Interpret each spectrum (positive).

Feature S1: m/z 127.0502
strong (>30%): 110.0239 [C5H4NO2+ (loss of NH3)] 127.0502 [precursor]
medium (5-30%): 71.0498 [C4H7O+ (loss of CN2O)] 81.0341 84.0449 [C4H6NO+ (loss of HNCO)] 99.0445 109.0287 109.0400 [C5H5N2O+ (loss of H2O)]
weak (<5%): 70.0657 81.0704 82.0293 [C4H4NO+ (loss of CH3NO)] 83.0133 83.0497 85.0289 [C4H5O2+ (loss of CH2N2)] 97.0288 109.0648
Result: Ion formula C5H7N2O2+; adduct and structure open. Observed at 5.9 min.

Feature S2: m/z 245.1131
strong (>30%): 70.0658 [C4H8N+ (loss of C6H9NO5)] 86.0970 [C5H12N+ (loss of C5H5NO5)] 88.0398 [C3H6NO2+ (loss of C7H11NO3)] 116.0709 [C5H10NO2+ (loss of C5H7NO3)] 132.1021 [C6H14NO2+ (loss of C4H3NO3)] 201.1234 [C9H17N2O3+ (loss of CO2)]
medium (5-30%): 70.0295 [C3H4NO+ (loss of C7H13NO4)] 71.0692 72.0815 [C4H10N+ (loss of C6H7NO5)] 90.0553 [C3H8NO2+ (loss of C7H9NO3)] 104.0532 110.0241 [C5H4NO2+ (loss of C5H13NO3)] 112.0760 [C6H10NO+ (loss of C4H7NO4)] 114.0553 [C5H8NO2+ (loss of C5H9NO3)] 141.1023 [C7H13N2O+ (loss of C3H4O4)] 156.1021 [C8H14NO2+ (loss of C2H3NO3)] 166.0863 [C9H12NO2+ (loss of CH5NO3)] 212.0918
Result: Ion formula C10H17N2O5+; adduct and structure open. Observed at 5.9 min.

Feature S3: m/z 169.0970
strong (>30%): 121.0762 [C7H9N2+ (loss of CH4O2)] 151.0865 [C8H11N2O+ (loss of H2O)] 169.0971 [precursor]
medium (5-30%): 70.0658 [C4H8N+ (loss of C4H5NO2)] 109.0650 [C7H9O+ (loss of CH4N2O)] 109.9034 122.0841 133.0760 [C8H9N2+ (loss of 2 H2O)] 139.0586 145.9241
weak (<5%): 98.0604 [C5H8NO+ (loss of C3H5NO)] 109.0761 [C6H9N2+ (loss of C2H4O2)] 123.0553 [C6H7N2O+ (loss of C2H6O)] 123.0810 123.0919 [C7H11N2+ (loss of CH2O2)] 125.0709 [C6H9N2O+ (loss of C2H4O)] 127.0867 [C6H11N2O+ (loss of C2H2O)] 127.9136
Result: C8H13N2O2+; most likely C8H12N2O2 as [M+H]+. No structure assigned. Observed at 5.9 min.
Ranked candidates for C8H12N2O2 [M+H]+: 2-[5-(2-hydroxyethyl)pyrazin-2-yl]ethanol, OCCc1cnc(CCO)cn1 23% | 2-[6-(2-hydroxyethyl)pyrazin-2-yl]ethanol, OCCc1cncc(CCO)n1 15% | 2-[3-(2-hydroxyethyl)pyrazin-2-yl]ethanol, OCCc1nccnc1CCO 4% | something else 58%

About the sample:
Sample origin: Streptomyces clavuligerus
Study design: Streptomyces clavuligerus wild type and strains overexpressing frr, rpsL or rpsL variants (K88E, L90K, R94G) were grown on solid media and extracted with methanol or ethyl acetate. Untargeted LC-MS/MS and molecular networking were used to find specialized metabolites, including ones from silent gene clusters.
Strain: ATCC 27064
Data set: Streptomyces clavuligerus Lab
Repository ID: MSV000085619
